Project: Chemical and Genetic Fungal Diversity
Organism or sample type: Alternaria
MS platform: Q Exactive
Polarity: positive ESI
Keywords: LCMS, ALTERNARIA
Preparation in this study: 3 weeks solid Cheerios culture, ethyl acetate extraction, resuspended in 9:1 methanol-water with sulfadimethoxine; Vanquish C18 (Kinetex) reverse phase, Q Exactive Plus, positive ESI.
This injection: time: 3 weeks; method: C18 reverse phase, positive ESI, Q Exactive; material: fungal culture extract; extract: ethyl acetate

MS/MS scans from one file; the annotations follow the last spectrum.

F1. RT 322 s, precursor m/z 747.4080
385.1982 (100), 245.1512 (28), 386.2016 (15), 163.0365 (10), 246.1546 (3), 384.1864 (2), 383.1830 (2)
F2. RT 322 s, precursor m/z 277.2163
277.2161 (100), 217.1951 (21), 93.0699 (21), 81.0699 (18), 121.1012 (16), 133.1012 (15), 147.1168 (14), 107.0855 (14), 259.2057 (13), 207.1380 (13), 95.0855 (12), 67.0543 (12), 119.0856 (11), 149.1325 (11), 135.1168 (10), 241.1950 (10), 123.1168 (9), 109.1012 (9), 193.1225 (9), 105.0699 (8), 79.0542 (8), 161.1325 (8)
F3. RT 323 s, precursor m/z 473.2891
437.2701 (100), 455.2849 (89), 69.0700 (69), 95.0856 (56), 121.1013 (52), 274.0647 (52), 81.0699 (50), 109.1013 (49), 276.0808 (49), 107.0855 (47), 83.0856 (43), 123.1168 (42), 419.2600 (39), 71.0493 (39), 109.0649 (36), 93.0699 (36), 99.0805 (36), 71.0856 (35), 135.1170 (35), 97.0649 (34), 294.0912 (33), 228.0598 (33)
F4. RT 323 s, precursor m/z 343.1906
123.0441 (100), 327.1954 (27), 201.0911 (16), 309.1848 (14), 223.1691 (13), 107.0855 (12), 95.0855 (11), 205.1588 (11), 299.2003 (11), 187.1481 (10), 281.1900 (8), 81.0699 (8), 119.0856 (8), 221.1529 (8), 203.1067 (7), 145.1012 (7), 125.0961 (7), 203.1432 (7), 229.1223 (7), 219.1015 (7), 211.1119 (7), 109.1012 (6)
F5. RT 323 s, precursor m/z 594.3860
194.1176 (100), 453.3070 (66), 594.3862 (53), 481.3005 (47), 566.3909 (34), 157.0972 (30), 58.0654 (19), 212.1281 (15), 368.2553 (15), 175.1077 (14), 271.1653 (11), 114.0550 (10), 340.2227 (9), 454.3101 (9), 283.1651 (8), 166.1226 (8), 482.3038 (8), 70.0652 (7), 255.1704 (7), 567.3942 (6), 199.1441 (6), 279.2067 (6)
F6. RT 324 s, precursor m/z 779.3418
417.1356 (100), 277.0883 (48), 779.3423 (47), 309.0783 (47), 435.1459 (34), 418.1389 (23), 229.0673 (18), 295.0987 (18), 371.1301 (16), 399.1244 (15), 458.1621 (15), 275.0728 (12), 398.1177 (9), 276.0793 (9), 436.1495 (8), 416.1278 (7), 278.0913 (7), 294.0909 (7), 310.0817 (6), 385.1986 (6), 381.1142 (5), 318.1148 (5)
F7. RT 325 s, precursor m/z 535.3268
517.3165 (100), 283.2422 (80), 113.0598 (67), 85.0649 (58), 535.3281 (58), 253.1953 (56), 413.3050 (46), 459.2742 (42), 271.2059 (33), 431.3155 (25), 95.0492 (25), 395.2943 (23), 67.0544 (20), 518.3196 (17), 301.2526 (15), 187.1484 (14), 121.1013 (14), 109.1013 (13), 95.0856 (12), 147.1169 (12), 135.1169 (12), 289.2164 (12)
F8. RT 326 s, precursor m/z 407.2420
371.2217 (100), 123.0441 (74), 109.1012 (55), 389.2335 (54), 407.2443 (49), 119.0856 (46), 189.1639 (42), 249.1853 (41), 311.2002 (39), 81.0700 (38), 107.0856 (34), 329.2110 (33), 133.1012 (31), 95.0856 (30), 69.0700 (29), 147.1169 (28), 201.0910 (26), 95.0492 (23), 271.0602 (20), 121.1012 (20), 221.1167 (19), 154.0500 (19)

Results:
F1 (747.4080): Ion formula C42H60NaO10+; adduct and structure open. Class: Naphthopyrans. Confidence 0.97.
Peaks:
  385.1982 = C21H30NaO5+
  245.1512 = C14H22NaO2+
  163.0365 = C7H8NaO3+
F2 (277.2163): Formula only (level 4): ion C18H29O2+; adduct uncertain.
Peaks:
  277.2161 = precursor
  259.2057 = C18H27O+ (H2O lost)
  241.1950 = C18H25+ (2 H2O lost)
  217.1951 = C16H25+ (C2H4O2 lost)
  207.1380 = C13H19O2+ (C5H10 lost)
  193.1225 = C12H17O2+ (C6H12 lost)
  161.1325 = C12H17+ (C6H12O2 lost)
  149.1325 = C11H17+ (C7H12O2 lost)
  147.1168 = C11H15+ (C7H14O2 lost)
  135.1168 = C10H15+ (C8H14O2 lost)
  133.1012 = C10H13+ (C8H16O2 lost)
  123.1168 = C9H15+ (C9H14O2 lost)
  121.1012 = C9H13+ (C9H16O2 lost)
  119.0856 = C9H11+ (C9H18O2 lost)
  109.1012 = C8H13+ (C10H16O2 lost)
  107.0855 = C8H11+ (C10H18O2 lost)
  105.0699 = C8H9+ (C10H20O2 lost)
  95.0855 = C7H11+ (C11H18O2 lost)
  93.0699 = C7H9+ (C11H20O2 lost)
  81.0699 = C6H9+ (C12H20O2 lost)
  79.0542 = C6H7+ (C12H22O2 lost)
  67.0543 = C5H7+
F3 (473.2891): Ion formula C28H41O6+; adduct and structure open. Confidence 1.00.
Peaks:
  437.2701 = C28H37O4+ (2 H2O lost)
  135.1170 = C10H15+
  123.1168 = C9H15+
  121.1013 = C9H13+
  109.1013 = C8H13+
  109.0649 = C7H9O+
  107.0855 = C8H11+
  99.0805 = C6H11O+
  97.0649 = C6H9O+
  95.0856 = C7H11+
  93.0699 = C7H9+
  83.0856 = C6H11+
  81.0699 = C6H9+
  71.0856 = C5H11+
  71.0493 = C4H7O+
  69.0700 = C5H9+
F4 (343.1906): Ion formula C21H27O4+; adduct and structure open. Confidence 0.95.
Peaks:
  299.2003 = C20H27O2+ (CO2 lost)
  281.1900 = C20H25O+ (CH2O3 lost)
  229.1223 = C15H17O2+ (C6H10O2 lost)
  223.1691 = C14H23O2+ (C7H4O2 lost)
  221.1529 = C14H21O2+ (C7H6O2 lost)
  219.1015 = C13H15O3+ (C8H12O lost)
  211.1119 = C15H15O+ (C6H12O3 lost)
  205.1588 = C14H21O+ (C7H6O3 lost)
  203.1432 = C14H19O+ (C7H8O3 lost)
  203.1067 = C13H15O2+ (C8H12O2 lost)
  201.0911 = C13H13O2+ (C8H14O2 lost)
  187.1481 = C14H19+ (C7H8O4 lost)
  145.1012 = C11H13+ (C10H14O4 lost)
  125.0961 = C8H13O+
  123.0441 = C7H7O2+
  119.0856 = C9H11+
  109.1012 = C8H13+
  107.0855 = C8H11+
  95.0855 = C7H11+
  81.0699 = C6H9+
F5 (594.3860): C30H52N5O7+; most likely C30H51N5O7 as [M+H]+. No structure assigned. Confidence 0.97.
Peaks:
  594.3862 = precursor
  566.3909 = C29H52N5O6+ (CO lost)
  453.3070 = C23H41N4O5+ (C7H11NO2 lost)
  368.2553 = C19H34N3O4+
  340.2227 = C17H30N3O4+
  283.1651 = C14H23N2O4+
  279.2067 = C16H27N2O2+
  271.1653 = C13H23N2O4+
  255.1704 = C13H23N2O3+
  212.1281 = C11H18NO3+
  199.1441 = C10H19N2O2+
  194.1176 = C11H16NO2+
  175.1077 = C7H15N2O3+
  166.1226 = C10H16NO+
  157.0972 = C7H13N2O2+
  114.0550 = C5H8NO2+
  70.0652 = C4H8N+
  58.0654 = C3H8N+
Candidates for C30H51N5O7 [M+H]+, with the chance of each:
  Destruxin B, CCC(C)C1N=C(O)C2CCCN2C(=O)C(CC(C)C)OC(=O)CCN=C(O)C(C)N(C)C(=O)C(C(C)C)N(C)C1=O, p=0.10
  Bursaphelocide-B, CCC(C)C1N=C(O)C2CCCN2C(=O)C(C(C)CC)OC(=O)CCN=C(O)C(C)N(C)C(=O)C(C(C)C)N(C)C1=O, p=0.05
  not listed, p=0.85
F6 (779.3418): Unassigned.
F7 (535.3268): Ion formula C30H47O8+; adduct and structure open. Class: Steroids and steroid derivatives.
Peaks:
  535.3281 = precursor
  517.3165 = C30H45O7+ (H2O lost)
  459.2742 = C27H39O6+ (C3H8O2 lost)
  431.3155 = C27H43O4+ (C3H4O4 lost)
  413.3050 = C27H41O3+ (C3H6O5 lost)
  395.2943 = C27H39O2+ (C3H8O6 lost)
  301.2526 = C21H33O+
  289.2164 = C19H29O2+
  283.2422 = C21H31+
  271.2059 = C19H27O+
  253.1953 = C19H25+
  187.1484 = C14H19+
  147.1169 = C11H15+
  135.1169 = C10H15+
  121.1013 = C9H13+
  113.0598 = C6H9O2+
  109.1013 = C8H13+
  95.0856 = C7H11+
  95.0492 = C6H7O+
  85.0649 = C5H9O+
  67.0544 = C5H7+
F8 (407.2420): C23H35O6+; most likely C23H34O6 as [M+H]+. No structure assigned. Confidence 0.98.
Peaks:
  407.2443 = precursor
  389.2335 = C23H33O5+ (H2O lost)
  371.2217 = C23H31O4+ (2 H2O lost)
  329.2110 = C21H29O3+ (C2H6O3 lost)
  311.2002 = C21H27O2+ (C2H8O4 lost)
  249.1853 = C16H25O2+ (C7H10O4 lost)
  221.1167 = C13H17O3+ (C10H18O3 lost)
  201.0910 = C13H13O2+
  189.1639 = C14H21+
  147.1169 = C11H15+
  133.1012 = C10H13+
  123.0441 = C7H7O2+
  121.1012 = C9H13+
  119.0856 = C9H11+
  109.1012 = C8H13+
  107.0856 = C8H11+
  95.0856 = C7H11+
  95.0492 = C6H7O+
  81.0700 = C6H9+
  69.0700 = C5H9+
